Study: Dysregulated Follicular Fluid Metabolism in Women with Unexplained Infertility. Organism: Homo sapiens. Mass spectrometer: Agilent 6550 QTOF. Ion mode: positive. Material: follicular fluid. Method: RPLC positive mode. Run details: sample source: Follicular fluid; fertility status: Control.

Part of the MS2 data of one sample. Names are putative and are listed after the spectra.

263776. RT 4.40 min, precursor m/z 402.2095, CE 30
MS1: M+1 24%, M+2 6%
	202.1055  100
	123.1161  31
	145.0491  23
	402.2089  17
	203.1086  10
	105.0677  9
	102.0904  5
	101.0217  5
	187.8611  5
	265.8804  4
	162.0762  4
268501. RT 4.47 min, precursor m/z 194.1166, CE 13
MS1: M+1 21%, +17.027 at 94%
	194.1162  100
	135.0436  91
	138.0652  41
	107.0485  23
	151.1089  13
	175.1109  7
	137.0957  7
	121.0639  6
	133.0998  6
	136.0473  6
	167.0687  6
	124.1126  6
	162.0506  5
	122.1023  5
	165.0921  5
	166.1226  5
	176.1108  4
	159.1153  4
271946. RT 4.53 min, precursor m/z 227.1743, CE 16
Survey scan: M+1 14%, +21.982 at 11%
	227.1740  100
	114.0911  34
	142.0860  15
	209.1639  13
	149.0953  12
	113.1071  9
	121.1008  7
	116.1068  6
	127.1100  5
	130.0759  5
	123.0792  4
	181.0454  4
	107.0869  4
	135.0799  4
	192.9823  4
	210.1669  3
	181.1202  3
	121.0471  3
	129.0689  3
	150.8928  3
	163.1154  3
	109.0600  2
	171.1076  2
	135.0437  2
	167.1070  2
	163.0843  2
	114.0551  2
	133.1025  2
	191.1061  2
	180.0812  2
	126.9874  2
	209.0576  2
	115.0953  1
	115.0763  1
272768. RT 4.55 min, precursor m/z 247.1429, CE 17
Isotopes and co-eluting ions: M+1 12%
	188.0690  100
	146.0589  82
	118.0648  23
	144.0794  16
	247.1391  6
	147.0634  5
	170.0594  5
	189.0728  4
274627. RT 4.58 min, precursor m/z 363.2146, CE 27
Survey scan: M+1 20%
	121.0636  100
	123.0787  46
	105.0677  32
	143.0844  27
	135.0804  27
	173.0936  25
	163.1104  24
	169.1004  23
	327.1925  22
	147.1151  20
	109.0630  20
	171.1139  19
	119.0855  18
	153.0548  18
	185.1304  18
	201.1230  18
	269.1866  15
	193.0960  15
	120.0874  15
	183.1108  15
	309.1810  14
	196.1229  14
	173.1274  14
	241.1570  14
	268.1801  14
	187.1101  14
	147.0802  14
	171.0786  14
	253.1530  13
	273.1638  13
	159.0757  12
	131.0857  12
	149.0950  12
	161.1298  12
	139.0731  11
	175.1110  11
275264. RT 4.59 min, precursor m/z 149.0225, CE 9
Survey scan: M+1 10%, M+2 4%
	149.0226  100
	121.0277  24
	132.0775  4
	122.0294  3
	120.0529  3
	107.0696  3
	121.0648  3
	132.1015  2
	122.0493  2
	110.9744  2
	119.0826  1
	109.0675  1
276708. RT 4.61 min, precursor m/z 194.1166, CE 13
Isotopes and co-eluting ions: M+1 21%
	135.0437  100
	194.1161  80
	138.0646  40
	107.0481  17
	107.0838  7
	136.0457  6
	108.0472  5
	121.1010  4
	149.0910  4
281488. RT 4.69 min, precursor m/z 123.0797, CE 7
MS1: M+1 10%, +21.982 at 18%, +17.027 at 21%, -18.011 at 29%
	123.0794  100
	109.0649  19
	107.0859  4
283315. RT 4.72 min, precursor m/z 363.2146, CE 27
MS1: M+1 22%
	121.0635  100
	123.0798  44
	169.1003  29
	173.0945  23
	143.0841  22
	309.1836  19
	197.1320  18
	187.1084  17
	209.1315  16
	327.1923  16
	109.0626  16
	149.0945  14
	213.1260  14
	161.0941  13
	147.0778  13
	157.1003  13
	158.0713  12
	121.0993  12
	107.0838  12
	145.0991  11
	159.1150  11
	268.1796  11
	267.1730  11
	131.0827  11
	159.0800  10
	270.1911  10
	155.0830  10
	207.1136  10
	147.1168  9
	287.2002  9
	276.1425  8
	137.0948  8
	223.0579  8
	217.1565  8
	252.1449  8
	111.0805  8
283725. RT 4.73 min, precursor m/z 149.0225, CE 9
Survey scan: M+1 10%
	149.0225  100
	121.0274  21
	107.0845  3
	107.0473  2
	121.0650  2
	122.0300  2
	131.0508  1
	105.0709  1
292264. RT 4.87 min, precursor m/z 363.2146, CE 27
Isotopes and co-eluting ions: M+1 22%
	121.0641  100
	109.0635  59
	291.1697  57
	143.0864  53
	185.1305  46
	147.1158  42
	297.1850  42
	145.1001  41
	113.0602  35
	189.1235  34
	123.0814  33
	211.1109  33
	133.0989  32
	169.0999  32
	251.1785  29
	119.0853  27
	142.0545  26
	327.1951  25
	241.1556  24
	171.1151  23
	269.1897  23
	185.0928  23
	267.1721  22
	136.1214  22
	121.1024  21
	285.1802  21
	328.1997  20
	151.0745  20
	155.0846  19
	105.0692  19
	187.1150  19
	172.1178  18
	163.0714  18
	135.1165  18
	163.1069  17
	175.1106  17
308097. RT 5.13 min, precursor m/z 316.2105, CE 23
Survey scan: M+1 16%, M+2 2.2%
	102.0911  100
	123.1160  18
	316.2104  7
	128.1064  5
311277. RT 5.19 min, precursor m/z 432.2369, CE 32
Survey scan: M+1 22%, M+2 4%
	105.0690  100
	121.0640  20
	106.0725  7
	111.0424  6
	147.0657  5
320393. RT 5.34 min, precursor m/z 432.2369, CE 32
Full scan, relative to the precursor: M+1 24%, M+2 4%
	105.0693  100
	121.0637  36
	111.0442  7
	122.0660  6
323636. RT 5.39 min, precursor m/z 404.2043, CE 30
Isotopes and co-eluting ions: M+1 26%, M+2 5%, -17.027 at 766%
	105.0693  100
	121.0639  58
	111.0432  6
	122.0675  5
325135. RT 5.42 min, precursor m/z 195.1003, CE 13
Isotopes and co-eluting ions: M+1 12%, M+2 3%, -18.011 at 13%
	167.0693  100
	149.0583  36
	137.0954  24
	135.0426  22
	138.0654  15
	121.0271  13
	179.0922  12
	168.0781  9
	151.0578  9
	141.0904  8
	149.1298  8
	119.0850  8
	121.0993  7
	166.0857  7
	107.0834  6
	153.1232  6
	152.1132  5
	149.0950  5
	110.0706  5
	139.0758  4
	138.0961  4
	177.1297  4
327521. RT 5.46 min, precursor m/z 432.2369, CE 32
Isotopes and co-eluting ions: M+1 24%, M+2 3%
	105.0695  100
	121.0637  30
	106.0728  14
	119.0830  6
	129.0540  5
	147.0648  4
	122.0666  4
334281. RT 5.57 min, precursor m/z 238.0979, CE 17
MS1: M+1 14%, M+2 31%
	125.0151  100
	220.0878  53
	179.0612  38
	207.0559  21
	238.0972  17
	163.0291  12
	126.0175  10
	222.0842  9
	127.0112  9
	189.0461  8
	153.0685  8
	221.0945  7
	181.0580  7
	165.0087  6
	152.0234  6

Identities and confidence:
263776 (402.2095): Ion C19H32NO8+, likely [M+H]+ of C19H31NO8; structure open. Class: Carboxylic acids and derivatives.
Candidates for C19H31NO8 [M+H]+, with the chance of each: CC1(C)CC(OC(=O)CCC(=O)O)CC(C)(C)N1CCOC(=O)CCC(=O)O (in silico), p=22%; not listed, p=78%
Peak formulas, by exact mass: 402.2089 C19H32NO8+ (precursor); 202.1055 C9H16NO4+; 145.0491 C6H9O4+; 123.1161 C9H15+; 102.0904 C5H12NO+; 101.0217 C4H5O3+
268501 (194.1166): The ion is C11H16NO2+.
Peak formulas, by exact mass: 194.1162 C11H16NO2+ (precursor); 137.0957 C9H13O+ loss of C2H3NO; 135.0436 C8H7O2+ loss of C3H9N; 133.0998 C10H13+ loss of CH3NO2; 121.0639 C8H9O+ loss of C3H7NO; 107.0485 C7H7O+ loss of C4H9NO
271946 (227.1743): Tentative composition C12H23N2O2+.
Peak formulas, by exact mass: 227.1740 C12H23N2O2+ (precursor); 209.1639 C12H21N2O+ loss of H2O; 181.1202 C11H17O2+ loss of CH6N2; 149.0953 C10H13O+ loss of C2H10N2O; 142.0860 C7H12NO2+ loss of C5H11N; 135.0799 C9H11O+ loss of C3H12N2O; 130.0759 C10H10+•; 127.1100 C8H15O+; 123.0792 C8H11O+; 121.1008 C9H13+; 116.1068 C6H14NO+; 114.0911 C6H12NO+; 114.0551 C5H8NO2+; 113.1071 C6H13N2+
272768 (247.1429): The ion is C14H19N2O2+. Class: Carboxylic acids and derivatives.
Peak formulas, by exact mass: 188.0690 C11H10NO2+ loss of C3H9N; 170.0594 C11H8NO+ loss of C3H11NO; 146.0589 C9H8NO+; 144.0794 C10H10N+; 118.0648 C8H8N+
274627 (363.2146): Hydrocortisone, CC12CCC(=O)C=C1CCC1C2C(O)CC2(C)C1CCC2(O)C(=O)CO or a close isomer (C21H30O5, [M+H]+). Class: Steroids and steroid derivatives.
Candidates for C21H30O5 [M+H]+, with the chance of each: Hydrocortisone, CC12CCC(=O)C=C1CCC1C2C(O)CC2(C)C1CCC2(O)C(=O)CO, p=41%; CC12CCC(=O)C=C1CCC1(O)C2CCC2(C)C1CCC2(O)C(=O)CO, p=14%; CC12CCC(=O)C=C1CCC1C3CCC(O)(C(=O)CO)C3(C)CCC12O, p=7%; 18-hydroxycorticosterone, CC12CCC(=O)C=C1CCC1C2C(O)CC2(CO)C(C(=O)CO)CCC12, p=7%; CC1CC(=O)C=C2CCC3C(C(O)CC4(C)C3CCC4(O)C(=O)CO)C21, p=6%; not listed, p=25%
Peak formulas, by exact mass: 327.1925 C21H27O3+ loss of 2 H2O; 309.1810 C21H25O2+ loss of 3 H2O; 269.1866 C19H25O+ loss of C2H6O4; 268.1801 C19H24O+•; 241.1570 C17H21O+; 196.1229 C15H16+•; 187.1101 C13H15O+; 185.1304 C14H17+; 175.1110 C12H15O+; 171.0786 C12H11O+; 169.1004 C13H13+; 163.1104 C11H15O+; 149.0950 C10H13O+; 147.1151 C11H15+; 147.0802 C10H11O+; 143.0844 C11H11+; 135.0804 C9H11O+; 123.0787 C8H11O+; 121.0636 C8H9O+; 119.0855 C9H11+
275264 (149.0225): The ion is C8H5O3+. Class: Benzofurans.
Peak formulas, by exact mass: 149.0226 C8H5O3+ (precursor); 121.0277 C7H5O2+ loss of CO
276708 (194.1166): The ion is C11H16NO2+.
Peak formulas, by exact mass: 194.1161 C11H16NO2+ (precursor); 135.0437 C8H7O2+ loss of C3H9N; 121.1010 C9H13+ loss of C2H3NO2; 107.0481 C7H7O+ loss of C4H9NO
281488 (123.0797): The ion is C8H11O+. May be an in-source fragment.
Peak formulas, by exact mass: 123.0794 C8H11O+ (precursor); 109.0649 C7H9O+ loss of CH2
283315 (363.2146): Hydrocortisone, CC12CCC(=O)C=C1CCC1C2C(O)CC2(C)C1CCC2(O)C(=O)CO or a close isomer (C21H30O5, [M+H]+). Class: Steroids and steroid derivatives.
Candidates for C21H30O5 [M+H]+, with the chance of each: Hydrocortisone, CC12CCC(=O)C=C1CCC1C2C(O)CC2(C)C1CCC2(O)C(=O)CO, p=40%; CC12CCC(=O)CC1=CCC1C2C(O)CC2(C)C1CC(O)C2C(=O)CO, p=10%; CC12CCC(=O)C=C1CCC1(O)C2CCC2(C)C1CCC2(O)C(=O)CO, p=8%; CC12CCC(=O)C=C1CCC1C3CCC(O)(C(=O)CO)C3(C)CCC12O, p=8%; 18-hydroxycorticosterone, CC12CCC(=O)C=C1CCC1C2C(O)CC2(CO)C(C(=O)CO)CCC12, p=7%; not listed, p=27%
Peak formulas, by exact mass: 327.1923 C21H27O3+ loss of 2 H2O; 309.1836 C21H25O2+ loss of 3 H2O; 287.2002 C19H27O2+ loss of C2H4O3; 268.1796 C19H24O+•; 267.1730 C19H23O+ loss of C2H8O4; 223.0579 C11H11O5+; 217.1565 C15H21O+; 213.1260 C15H17O+; 197.1320 C15H17+; 173.0945 C12H13O+; 169.1003 C13H13+; 161.0941 C11H13O+; 159.1150 C12H15+; 159.0800 C11H11O+; 158.0713 C11H10O+•; 157.1003 C12H13+; 149.0945 C10H13O+; 147.1168 C11H15+; 143.0841 C11H11+; 137.0948 C9H13O+; 123.0798 C8H11O+; 121.0635 C8H9O+; 111.0805 C7H11O+; 107.0838 C8H11+
283725 (149.0225): The ion is C8H5O3+.
Peak formulas, by exact mass: 149.0225 C8H5O3+ (precursor); 121.0274 C7H5O2+ loss of CO
292264 (363.2146): Hydrocortisone, CC12CCC(=O)C=C1CCC1C2C(O)CC2(C)C1CCC2(O)C(=O)CO or a close isomer (C21H30O5, [M+H]+). Class: Steroids and steroid derivatives.
Candidates for C21H30O5 [M+H]+, with the chance of each: Hydrocortisone, CC12CCC(=O)C=C1CCC1C2C(O)CC2(C)C1CCC2(O)C(=O)CO, p=41%; CC12CCC(=O)C=C1CCC1(O)C2CCC2(C)C1CCC2(O)C(=O)CO, p=11%; 18-hydroxycorticosterone, CC12CCC(=O)C=C1CCC1C2C(O)CC2(CO)C(C(=O)CO)CCC12, p=8%; CC12CCC(=O)C=C1CCC1C3CCC(O)(C(=O)CO)C3(C)CCC12O, p=7%; CC12CCC(=O)C=C1CC(O)C1C2CCC2(C)C1CCC2(O)C(=O)CO, p=5%; not listed, p=28%
Peak formulas, by exact mass: 328.1997 C21H28O3+•; 327.1951 C21H27O3+ loss of 2 H2O; 269.1897 C19H25O+ loss of C2H6O4; 267.1721 C19H23O+ loss of C2H8O4; 251.1785 C19H23+; 185.1305 C14H17+; 175.1106 C12H15O+; 171.1151 C13H15+; 169.0999 C13H13+; 155.0846 C12H11+; 151.0745 C9H11O2+; 147.1158 C11H15+; 145.1001 C11H13+; 135.1165 C10H15+; 121.0641 C8H9O+; 119.0853 C9H11+; 109.0635 C7H9O+; 105.0692 C8H9+
308097 (316.2105): Ion C16H30NO5+, likely [M+H]+ of C16H29NO5; structure open. Class: Fatty Acyls.
Candidates for C16H29NO5 [M+H]+, with the chance of each: COC(=O)CCC(=O)OCCN1C(C)(C)CC(O)CC1(C)C, p=8%; CC1(C)CC(OC(=O)CCCC(=O)O)CC(C)(C)N1CCO (in silico), p=3%; COC(=O)CCC(=O)OC1CC(C)(C)N(CCO)C(C)(C)C1 (in silico), p=3%; not listed, p=86%
Peak formulas, by exact mass: 316.2104 C16H30NO5+ (precursor); 128.1064 C7H14NO+; 123.1160 C9H15+; 102.0911 C5H12NO+
311277 (432.2369): Ion C24H34NO6+, likely [M+NH4]+ of C24H30O6; structure open.
Peak formulas, by exact mass: 121.0640 C8H9O+; 111.0424 C6H7O2+; 105.0690 C8H9+
320393 (432.2369): Ion C24H34NO6+, likely [M+NH4]+ of C24H30O6; structure open.
Peak formulas, by exact mass: 121.0637 C8H9O+; 111.0442 C6H7O2+; 105.0693 C8H9+
323636 (404.2043): Ion C22H30NO6+, likely [M+NH4]+ of C22H26O6; structure open.
Candidates for C22H26O6 [M+NH4]+, with the chance of each: Cc1ccc(C2OC3COC(c4ccc(C)cc4)OC3C(C(O)CO)O2)cc1, p=47%; Cc1ccc(C2OCC(C(O)C(O)C3COC(c4ccc(C)cc4)O3)O2)cc1, p=9%; Cc1ccccc1C1OC2COC(c3ccccc3C)OC2C(C(O)CO)O1, p=4%; Cc1ccc(C2OCC(C3OC(c4ccc(C)cc4)OC3C(O)CO)O2)cc1, p=3%; not listed, p=37%
Peak formulas, by exact mass: 121.0639 C8H9O+; 111.0432 C6H7O2+; 105.0693 C8H9+
325135 (195.1003): Ion C11H15O3+, likely [M+H]+ of C11H14O3; structure open.
Peak formulas, by exact mass: 167.0693 C9H11O3+ loss of C2H4; 149.0950 C10H13O+ loss of CH2O2; 149.0583 C9H9O2+ loss of C2H6O; 141.0904 C8H13O2+ loss of C3H2O; 137.0954 C9H13O+ loss of C2H2O2; 135.0426 C8H7O2+ loss of C3H8O; 121.0271 C7H5O2+ loss of C4H10O; 119.0850 C9H11+ loss of C2H4O3
327521 (432.2369): Ion C24H34NO6+, likely [M+NH4]+ of C24H30O6; structure open.
Peak formulas, by exact mass: 147.0648 C6H11O4+; 129.0540 C6H9O3+; 121.0637 C8H9O+; 105.0695 C8H9+
334281 (238.0979): [M+H]+ of C13H16ClNO: Ketamine, CNC1(c2ccccc2Cl)CCCCC1=O. Class: Benzene and substituted derivatives.
Candidates for C13H16ClNO [M+H]+, with the chance of each: Ketamine, CNC1(c2ccccc2Cl)CCCCC1=O, p=93%; not listed, p=7%
Peak formulas, by exact mass: 238.0972 C13H17ClNO+ (precursor); 220.0878 C13H15ClN+ loss of H2O; 207.0559 C12H12ClO+ loss of CH5N; 189.0461 C12H10Cl+ loss of CH7NO; 179.0612 C11H12Cl+ loss of C2H5NO; 165.0087 C9H6ClO+ loss of C4H11N; 163.0291 C10H8Cl+ loss of C3H9NO; 125.0151 C7H6Cl+ chlorobenzyl
